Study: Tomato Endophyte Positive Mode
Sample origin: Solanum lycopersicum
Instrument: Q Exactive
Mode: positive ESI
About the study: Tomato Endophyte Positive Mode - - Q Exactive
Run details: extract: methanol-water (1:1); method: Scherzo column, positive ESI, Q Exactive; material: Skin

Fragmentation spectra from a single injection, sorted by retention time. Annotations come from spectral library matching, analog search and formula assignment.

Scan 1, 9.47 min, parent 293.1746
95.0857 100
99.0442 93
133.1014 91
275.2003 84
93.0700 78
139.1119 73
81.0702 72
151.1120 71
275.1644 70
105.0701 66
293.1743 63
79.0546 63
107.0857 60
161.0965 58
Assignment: Composition C17H25O4+; not identified further.
Fragment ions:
  79.0546 C6H7+
  81.0702 C6H9+
  93.0700 C7H9+
  95.0857 C7H11+ (loss of C10H14O4)
  99.0442 C5H7O2+ (loss of C12H18O2)
  105.0701 C8H9+ (loss of C9H16O4)
  107.0857 C8H11+ (loss of C9H14O4)
  133.1014 C10H13+ (loss of C7H12O4)
  139.1119 C9H15O+ (loss of C8H10O3)
  151.1120 C10H15O+ (loss of C7H10O3)
  161.0965 C11H13O+ (loss of C6H12O3)
  275.1644 C17H23O3+ (loss of H2O)
  293.1743 C17H25O4+ (precursor)

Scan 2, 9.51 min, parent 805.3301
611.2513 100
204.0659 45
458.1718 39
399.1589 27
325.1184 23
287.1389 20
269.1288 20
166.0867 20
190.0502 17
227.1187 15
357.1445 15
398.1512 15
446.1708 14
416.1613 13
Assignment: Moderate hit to Ep-PxB-5, C=CC1=C(C)C(=Cc2[nH]c(C3c4[nH]c(Cc5[nH]c(C=O)c(C)c5CCOC5OC(CO)C(O)C(O)C5O)c(C)c4C(=O)C3C(=O)OC)c(CCC(=O)O)c2C)NC1=O; C41H48N4O13 as [M+H]+. The formula is firmer than the structure.
Fragment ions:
  166.0867 C9H12NO2+
  190.0502 C10H8NO3+
  204.0659 C11H10NO3+
  227.1187 C14H15N2O+
  269.1288 C16H17N2O2+
  287.1389 C16H19N2O3+
  325.1184 C18H17N2O4+
  357.1445 C19H21N2O5+
  398.1512 C24H20N3O3+
  399.1589 C26H23O4+
  416.1613 C24H22N3O4+
  446.1708 C25H24N3O5+
  458.1718 C26H24N3O5+

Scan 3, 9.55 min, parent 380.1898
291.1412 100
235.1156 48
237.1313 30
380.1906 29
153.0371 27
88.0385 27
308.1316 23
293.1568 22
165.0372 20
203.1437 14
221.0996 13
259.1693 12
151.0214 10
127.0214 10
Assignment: Likely formula C20H29NO4S ([M+H]+, ion C20H30NO4S+).
Fragment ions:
  88.0385 C3H6NO2+
  127.0214 C6H7OS+
  151.0214 C8H7OS+
  153.0371 C8H9OS+
  165.0372 C9H9OS+
  203.1437 C14H19O+ (loss of C6H11NO3S)
  221.0996 C13H17OS+ (loss of C7H13NO3)
  235.1156 C14H19OS+ (loss of C6H11NO3)
  237.1313 C14H21OS+ (loss of C6H9NO3)
  259.1693 C17H23O2+ (loss of C3H7NO2S)
  291.1412 C17H23O2S+ (loss of C3H7NO2)
  293.1568 C17H25O2S+ (loss of C3H5NO2)
  308.1316 C16H22NO3S+ (loss of C4H8O)
  380.1906 C20H30NO4S+ (precursor)

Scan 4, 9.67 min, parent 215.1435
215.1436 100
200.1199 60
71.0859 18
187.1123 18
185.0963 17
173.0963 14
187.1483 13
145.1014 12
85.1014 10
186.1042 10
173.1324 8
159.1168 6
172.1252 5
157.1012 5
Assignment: Composition C15H19O+; not identified further.
Fragment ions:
  71.0859 C5H11+ (loss of C10H8O)
  85.1014 C6H13+ (loss of C9H6O)
  145.1014 C11H13+ (loss of C4H6O)
  157.1012 C12H13+ (loss of C3H6O)
  159.1168 C12H15+ (loss of C3H4O)
  173.0963 C12H13O+ (loss of C3H6)
  173.1324 C13H17+ (loss of C2H2O)
  185.0963 C13H13O+ (loss of C2H6)
  186.1042 C13H14O+•
  187.1123 C13H15O+ (loss of C2H4)
  187.1483 C14H19+ (loss of CO)
  200.1199 C14H16O+•
  215.1436 C15H19O+ (precursor)

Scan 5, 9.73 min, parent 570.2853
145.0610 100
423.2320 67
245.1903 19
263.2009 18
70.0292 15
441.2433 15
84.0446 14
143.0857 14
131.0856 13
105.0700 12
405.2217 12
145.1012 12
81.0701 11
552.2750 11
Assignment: Composition C27H44N3O8S+; not identified further. Class: Carboxylic acids and derivatives.
Fragment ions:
  70.0292 C3H4NO+
  81.0701 C6H9+
  84.0446 C4H6NO+
  105.0700 C8H9+
  131.0856 C10H11+
  143.0857 C11H11+
  145.0610 C5H9N2O3+
  145.1012 C11H13+
  245.1903 C17H25O+
  263.2009 C17H27O2+
  405.2217 C22H33N2O3S+ (loss of C5H11NO5)
  423.2320 C22H35N2O4S+ (loss of C5H9NO4)
  441.2433 C22H37N2O5S+ (loss of C5H7NO3)
  552.2750 C27H42N3O7S+ (loss of H2O)

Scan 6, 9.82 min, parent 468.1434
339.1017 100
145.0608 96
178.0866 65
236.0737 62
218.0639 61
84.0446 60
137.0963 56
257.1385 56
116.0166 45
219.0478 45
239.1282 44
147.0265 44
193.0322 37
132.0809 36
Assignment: Likely formula C20H25N3O8S ([M+H]+, ion C20H26N3O8S+). Class: Carboxylic acids and derivatives.
Fragment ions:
  84.0446 C4H6NO+
  116.0166 C4H6NOS+
  132.0809 C9H10N+
  137.0963 C9H13O+
  145.0608 C5H9N2O3+
  147.0265 C9H7S+
  178.0866 C10H12NO2+
  193.0322 C10H9O2S+
  218.0639 C12H12NOS+
  219.0478 C12H11O2S+
  236.0737 C12H14NO2S+
  239.1282 C13H19O4+
  257.1385 C13H21O5+
  339.1017 C15H19N2O5S+ (loss of C5H7NO3)

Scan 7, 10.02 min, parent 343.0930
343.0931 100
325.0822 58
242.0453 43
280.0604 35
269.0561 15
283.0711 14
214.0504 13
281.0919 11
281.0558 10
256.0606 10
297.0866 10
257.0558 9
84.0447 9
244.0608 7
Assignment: Likely formula C17H14N2O6 ([M+H]+, ion C17H15N2O6+).
Fragment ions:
  84.0447 C4H6NO+
  214.0504 C12H8NO3+ (loss of C5H7NO3)
  242.0453 C13H8NO4+ (loss of C4H7NO2)
  244.0608 C13H10NO4+ (loss of C4H5NO2)
  256.0606 C14H10NO4+ (loss of C3H5NO2)
  257.0558 C13H9N2O4+ (loss of C4H6O2)
  269.0561 C14H9N2O4+ (loss of C3H6O2)
  280.0604 C16H10NO4+ (loss of CH5NO2)
  281.0558 C15H9N2O4+ (loss of C2H6O2)
  281.0919 C16H13N2O3+ (loss of CH2O3)
  283.0711 C15H11N2O4+ (loss of C2H4O2)
  297.0866 C16H13N2O4+ (loss of CH2O2)
  325.0822 C17H13N2O5+ (loss of H2O)
  343.0931 C17H15N2O6+ (precursor)

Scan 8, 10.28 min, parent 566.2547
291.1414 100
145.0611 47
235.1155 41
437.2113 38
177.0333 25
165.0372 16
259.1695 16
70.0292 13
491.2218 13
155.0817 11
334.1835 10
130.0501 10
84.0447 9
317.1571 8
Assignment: Likely formula C27H39N3O8S ([M+H]+, ion C27H40N3O8S+).
Fragment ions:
  70.0292 C3H4NO+
  84.0447 C4H6NO+
  130.0501 C5H8NO3+
  145.0611 C5H9N2O3+
  155.0817 C7H11N2O2+
  165.0372 C9H9OS+
  235.1155 C14H19OS+
  259.1695 C17H23O2+
  291.1414 C17H23O2S+
  317.1571 C19H25O2S+
  334.1835 C19H28NO2S+
  437.2113 C22H33N2O5S+ (loss of C5H7NO3)
  491.2218 C25H35N2O6S+ (loss of C2H5NO2)

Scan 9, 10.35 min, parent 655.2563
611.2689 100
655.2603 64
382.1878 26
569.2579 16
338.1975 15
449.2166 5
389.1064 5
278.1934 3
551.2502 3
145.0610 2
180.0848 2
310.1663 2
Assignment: Likely formula C29H44O15 ([M+Na]+, ion C29H44NaO15+).
Fragment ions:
  389.1064 C14H22NaO11+
  569.2579 C26H42NaO12+ (loss of C3H2O3)
  611.2689 C28H44NaO13+ (loss of CO2)
  655.2603 C29H44NaO15+ (precursor)

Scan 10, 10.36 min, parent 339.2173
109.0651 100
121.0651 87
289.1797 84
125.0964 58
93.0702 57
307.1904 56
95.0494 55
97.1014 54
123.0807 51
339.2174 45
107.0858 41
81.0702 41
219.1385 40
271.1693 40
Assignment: Composition C19H31O5+; not identified further.
Fragment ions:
  81.0702 C6H9+
  93.0702 C7H9+
  95.0494 C6H7O+
  97.1014 C7H13+
  107.0858 C8H11+
  109.0651 C7H9O+
  121.0651 C8H9O+
  123.0807 C8H11O+
  125.0964 C8H13O+
  219.1385 C14H19O2+ (loss of C5H12O3)
  271.1693 C18H23O2+ (loss of CH8O3)
  289.1797 C18H25O3+ (loss of CH6O2)
  307.1904 C18H27O4+ (loss of CH4O)
  339.2174 C19H31O5+ (precursor)

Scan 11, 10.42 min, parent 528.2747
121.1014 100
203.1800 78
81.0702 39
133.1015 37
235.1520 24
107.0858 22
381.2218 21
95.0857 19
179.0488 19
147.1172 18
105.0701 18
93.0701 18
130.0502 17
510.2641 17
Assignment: Likely formula C25H41N3O7S ([M+H]+, ion C25H42N3O7S+).
Fragment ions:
  81.0702 C6H9+
  93.0701 C7H9+
  95.0857 C7H11+
  105.0701 C8H9+
  107.0858 C8H11+
  121.1014 C9H13+
  130.0502 C5H8NO3+
  133.1015 C10H13+
  147.1172 C11H15+
  203.1800 C15H23+
  235.1520 C15H23S+
  381.2218 C20H33N2O3S+ (loss of C5H9NO4)
  510.2641 C25H40N3O6S+ (loss of H2O)

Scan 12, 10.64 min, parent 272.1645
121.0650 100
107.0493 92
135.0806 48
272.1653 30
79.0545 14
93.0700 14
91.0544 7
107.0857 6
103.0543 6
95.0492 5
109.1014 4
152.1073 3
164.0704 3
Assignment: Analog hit: FA 10:3 amide of tyramine | [M+H]+ | delta -14.0157 | -CH2. 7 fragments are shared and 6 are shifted. Formula C17H21NO2, [M+H]+. Treat the relationship as a lead only.
Fragment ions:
  79.0545 C6H7+ (loss of C11H15NO2)
  91.0544 C7H7+ (loss of C10H15NO2)
  93.0700 C7H9+ (loss of C10H13NO2)
  95.0492 C6H7O+ (loss of C11H15NO)
  103.0543 C8H7+ (loss of C9H15NO2)
  107.0493 C7H7O+ (loss of C10H15NO)
  107.0857 C8H11+ (loss of C9H11NO2)
  109.1014 C8H13+ (loss of C9H9NO2)
  121.0650 C8H9O+ (loss of C9H13NO)
  135.0806 C9H11O+ (loss of C8H11NO)
  152.1073 C9H14NO+ (loss of C8H8O)
  164.0704 C9H10NO2+ (loss of C8H12)
  272.1653 C17H22NO2+ (precursor)

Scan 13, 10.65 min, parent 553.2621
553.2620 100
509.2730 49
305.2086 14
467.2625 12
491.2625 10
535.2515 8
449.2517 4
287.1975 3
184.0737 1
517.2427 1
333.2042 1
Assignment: Likely formula C26H42O11 ([M+Na]+, ion C26H42NaO11+).
Fragment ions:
  287.1975 C17H28NaO2+
  305.2086 C17H30NaO3+
  449.2517 C23H38NaO7+ (loss of C3H4O4)
  467.2625 C23H40NaO8+ (loss of C3H2O3)
  491.2625 C25H40NaO8+ (loss of CH2O3)
  509.2730 C25H42NaO9+ (loss of CO2)
  535.2515 C26H40NaO10+ (loss of H2O)
  553.2620 C26H42NaO11+ (precursor)

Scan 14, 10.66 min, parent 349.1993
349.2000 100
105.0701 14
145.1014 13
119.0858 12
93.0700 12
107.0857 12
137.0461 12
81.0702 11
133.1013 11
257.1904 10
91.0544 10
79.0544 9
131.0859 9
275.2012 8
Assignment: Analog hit: 3-HYDROXY-4-(SUCCIN-2-YL)-CARYOLANE delta-LACTONE | CC12CCC3C(CC3(C)C)C3(C1)OC(=O)CC(C(=O)O)C3CC2 | [M+H]+ | delta +27.9949 | +CO. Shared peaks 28, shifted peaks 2. That gives C20H28O5 ([M+H]+). The scaffold is a hypothesis.
Fragment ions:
  79.0544 C6H7+
  81.0702 C6H9+
  91.0544 C7H7+
  93.0700 C7H9+
  105.0701 C8H9+
  107.0857 C8H11+
  119.0858 C9H11+
  131.0859 C10H11+
  133.1013 C10H13+
  145.1014 C11H13+
  349.2000 C20H29O5+ (precursor)

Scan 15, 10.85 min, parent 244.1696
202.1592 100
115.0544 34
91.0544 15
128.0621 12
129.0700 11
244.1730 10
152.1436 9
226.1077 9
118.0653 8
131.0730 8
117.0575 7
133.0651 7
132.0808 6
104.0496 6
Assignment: Likely formula C16H21NO ([M+H]+, ion C16H22NO+).
Fragment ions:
  91.0544 C7H7+ (loss of C9H15NO)
  104.0496 C7H6N+ (loss of C9H16O)
  115.0544 C9H7+ (loss of C7H15NO)
  118.0653 C8H8N+ (loss of C8H14O)
  128.0621 C10H8+•
  129.0700 C10H9+ (loss of C6H13NO)
  132.0808 C9H10N+ (loss of C7H12O)
  133.0651 C9H9O+ (loss of C7H13N)
  152.1436 C10H18N+ (loss of C6H4O)
  202.1592 C14H20N+ (loss of C2H2O)

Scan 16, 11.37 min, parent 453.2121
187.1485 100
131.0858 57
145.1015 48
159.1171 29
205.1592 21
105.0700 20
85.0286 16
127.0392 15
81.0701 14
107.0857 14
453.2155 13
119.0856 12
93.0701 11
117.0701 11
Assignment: Composition C23H33O9+; not identified further.
Fragment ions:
  81.0701 C6H9+
  85.0286 C4H5O2+
  93.0701 C7H9+
  105.0700 C8H9+
  107.0857 C8H11+
  117.0701 C9H9+
  119.0856 C9H11+
  127.0392 C6H7O3+
  131.0858 C10H11+
  145.1015 C11H13+
  159.1171 C12H15+
  187.1485 C14H19+
  205.1592 C14H21O+
  453.2155 C23H33O9+ (precursor)

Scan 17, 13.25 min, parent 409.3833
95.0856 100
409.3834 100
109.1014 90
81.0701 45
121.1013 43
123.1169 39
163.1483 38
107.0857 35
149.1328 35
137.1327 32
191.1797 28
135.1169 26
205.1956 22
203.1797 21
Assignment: Composition C30H49+; not identified further.
Fragment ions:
  81.0701 C6H9+
  95.0856 C7H11+
  107.0857 C8H11+
  109.1014 C8H13+
  121.1013 C9H13+
  123.1169 C9H15+
  135.1169 C10H15+
  137.1327 C10H17+
  149.1328 C11H17+
  163.1483 C12H19+
  191.1797 C14H23+
  203.1797 C15H23+
  205.1956 C15H25+
  409.3834 C30H49+ (precursor)

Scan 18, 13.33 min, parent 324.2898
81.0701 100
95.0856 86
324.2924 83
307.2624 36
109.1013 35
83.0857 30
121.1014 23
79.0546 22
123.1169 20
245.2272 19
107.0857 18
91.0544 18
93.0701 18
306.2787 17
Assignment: No annotation.

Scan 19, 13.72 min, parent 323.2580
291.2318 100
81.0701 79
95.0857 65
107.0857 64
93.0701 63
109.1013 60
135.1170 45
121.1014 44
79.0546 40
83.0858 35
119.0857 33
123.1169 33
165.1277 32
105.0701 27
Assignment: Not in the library, but it fragments like FA 18:2;O offset by +26.0157 = +C2H2. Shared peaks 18, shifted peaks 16. Likely C20H34O3, observed as [M+H]+. The formula is firmer than the structure.
Fragment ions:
  79.0546 C6H7+
  81.0701 C6H9+
  83.0858 C6H11+
  93.0701 C7H9+
  95.0857 C7H11+
  105.0701 C8H9+
  107.0857 C8H11+
  109.1013 C8H13+
  119.0857 C9H11+
  121.1014 C9H13+
  123.1169 C9H15+
  135.1170 C10H15+ (loss of C10H20O3)
  165.1277 C11H17O+ (loss of C9H18O2)

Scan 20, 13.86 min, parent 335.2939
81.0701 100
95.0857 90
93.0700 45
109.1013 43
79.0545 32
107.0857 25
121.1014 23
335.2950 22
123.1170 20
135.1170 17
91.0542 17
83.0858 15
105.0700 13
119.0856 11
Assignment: Composition C22H39O2+; not identified further.
Fragment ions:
  79.0545 C6H7+
  81.0701 C6H9+
  83.0858 C6H11+
  91.0542 C7H7+
  93.0700 C7H9+
  95.0857 C7H11+
  105.0700 C8H9+
  107.0857 C8H11+
  109.1013 C8H13+
  119.0856 C9H11+
  121.1014 C9H13+
  123.1170 C9H15+
  135.1170 C10H15+
  335.2950 C22H39O2+ (precursor)

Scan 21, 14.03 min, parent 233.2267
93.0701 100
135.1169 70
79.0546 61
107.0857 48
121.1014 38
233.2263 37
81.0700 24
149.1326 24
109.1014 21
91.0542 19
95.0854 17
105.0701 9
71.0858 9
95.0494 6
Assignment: Composition C17H29+; not identified further.
Fragment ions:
  71.0858 C5H11+ (loss of C12H18)
  79.0546 C6H7+ (loss of C11H22)
  81.0700 C6H9+ (loss of C11H20)
  91.0542 C7H7+ (loss of C10H22)
  93.0701 C7H9+ (loss of C10H20)
  95.0854 C7H11+ (loss of C10H18)
  105.0701 C8H9+ (loss of C9H20)
  107.0857 C8H11+ (loss of C9H18)
  109.1014 C8H13+ (loss of C9H16)
  121.1014 C9H13+ (loss of C8H16)
  135.1169 C10H15+ (loss of C7H14)
  149.1326 C11H17+ (loss of C6H12)
  233.2263 C17H29+ (precursor)

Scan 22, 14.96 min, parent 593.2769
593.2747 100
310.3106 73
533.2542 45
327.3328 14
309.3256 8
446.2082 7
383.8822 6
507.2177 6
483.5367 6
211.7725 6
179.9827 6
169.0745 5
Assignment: Unknown.

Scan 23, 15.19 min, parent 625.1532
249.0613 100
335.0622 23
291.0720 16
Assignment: Unassigned.

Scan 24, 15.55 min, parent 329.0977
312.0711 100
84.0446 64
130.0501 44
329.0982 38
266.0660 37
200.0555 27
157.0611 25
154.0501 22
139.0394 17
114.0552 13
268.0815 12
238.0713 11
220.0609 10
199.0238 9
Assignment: Likely formula C13H16N2O8 ([M+H]+, ion C13H17N2O8+). Class: Carboxylic acids and derivatives.
Fragment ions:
  84.0446 C4H6NO+
  114.0552 C5H8NO2+
  130.0501 C5H8NO3+ (loss of C8H9NO5)
  139.0394 C7H7O3+ (loss of C6H10N2O5)
  154.0501 C7H8NO3+ (loss of C6H9NO5)
  157.0611 C6H9N2O3+ (loss of C7H8O5)
  199.0238 C8H7O6+ (loss of C5H10N2O2)
  200.0555 C8H10NO5+ (loss of C5H7NO3)
  220.0609 C11H10NO4+ (loss of C2H7NO4)
  238.0713 C11H12NO5+ (loss of C2H5NO3)
  266.0660 C12H12NO6+ (loss of CH5NO2)
  268.0815 C12H14NO6+ (loss of CH3NO2)
  312.0711 C13H14NO8+ (loss of NH3)
  329.0982 C13H17N2O8+ (precursor)
